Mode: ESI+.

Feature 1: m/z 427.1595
> 10 %: 197.044 [C9H9O5+], 265.107 [C14H17O5+ (loss of C6H10O5)]
≤ 10 %: 69.034, 81.034, 85.029 [C4H5O2+], 97.029, 109.065 [C7H9O+], 119.049, 135.044, 139.039, 149.023 [C8H5O3+], 151.039 [C8H7O3+], 155.034, 167.034 [C8H7O4+], 173.096, 179.034 [C9H7O4+], 201.091, 217.086 [C13H13O3+], 229.085, 247.097 [C14H15O4+ (loss of C6H12O6)]
Ion C20H27O10+, likely [M+H]+ of C20H26O10; structure open. Energy setting: 27.5.

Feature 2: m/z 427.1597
> 10 %: 149.023 [C8H5O3+], 167.034 [C8H7O4+], 179.034 [C9H7O4+], 197.044 [C9H9O5+], 265.107 [C14H17O5+ (loss of C6H10O5)]
≤ 10 %: 69.034 [C4H5O+], 81.034 [C5H5O+], 85.029 [C4H5O2+], 95.050, 97.029, 119.049, 139.039 [C7H7O3+], 151.039 [C8H7O3+], 155.034 [C7H7O4+], 173.096 [C12H13O+], 201.091 [C13H13O2+], 229.086 [C14H13O3+ (loss of C6H14O7)], 247.096 [C14H15O4+ (loss of C6H12O6)]
Ion C20H27O10+, likely [M+H]+ of C20H26O10; structure open. Energy setting: 27.5.

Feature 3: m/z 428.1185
> 10 %: 91.055 [C7H7+], 119.049 [C8H7O+], 147.044 [C9H7O2+], 175.039 [C10H7O3+], 192.042 [C10H8O4+•], 207.065 [C11H11O4+], 225.076 [C11H13O5+]
≤ 10 %: 69.034 [C4H5O+], 70.066, 85.029 [C4H5O2+], 86.097, 95.013 [C5H3O2+], 97.029 [C5H5O2+], 113.023 [C5H5O3+], 123.008, 141.018 [C6H5O4+], 163.112 [C11H15O+], 169.013 [C7H5O5+], 208.068, 248.099, 266.111
Ion C18H22NO11+, likely [M+NH4]+ of C18H18O11; structure open. Energy setting: 27.5.

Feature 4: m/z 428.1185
> 10 %: 91.055 [C7H7+], 119.049 [C8H7O+], 147.044 [C9H7O2+], 175.039 [C10H7O3+], 192.042 [C10H8O4+•], 207.065 [C11H11O4+], 225.076 [C11H13O5+]
≤ 10 %: 69.034, 70.066, 85.029 [C4H5O2+], 95.013 [C5H3O2+], 97.029 [C5H5O2+], 113.024 [C5H5O3+], 123.008, 141.018 [C6H5O4+], 169.013, 208.069, 213.091, 231.101, 265.107 [C14H17O5+ (loss of C4H5NO6)], 266.110
Ion C18H22NO11+, likely [M+NH4]+ of C18H18O11; structure open. Energy setting: 27.5.

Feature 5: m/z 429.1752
> 10 %: 69.034 [C4H5O+], 81.034 [C5H5O+], 85.029 [C4H5O2+], 87.008 [C3H3O3+], 95.050 [C6H7O+], 97.029 [C5H5O2+], 105.019 [C3H5O4+], 109.029 [C6H5O2+], 127.039 [C6H7O3+], 145.049 [C6H9O4+], 145.101 [C11H13+], 159.029 [C6H7O5+], 163.112 [C11H15O+], 207.065 [C11H11O4+], 208.068, 267.123 [C14H19O5+ (loss of C6H10O5)]
≤ 10 %: 81.070 [C6H9+], 91.054 [C7H7+], 93.070 [C7H9+], 99.045 [C5H7O2+], 105.070 [C8H9+], 107.086 [C8H11+], 121.101 [C9H13+], 176.043, 181.122 [C11H17O2+], 223.133 [C13H19O3+], 226.079, 231.050 [C9H11O7+ (loss of C11H18O3)]
Ion C20H29O10+, likely [M+H]+ of C20H28O10; structure open. Energy setting: 27.5.

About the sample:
Organism listed for the study: Cyperus rotundus
Mass spectrometer: Q Exactive
Data set: Reference metabolome of Cyperus rotundus, several tissues, redundant spectra removed
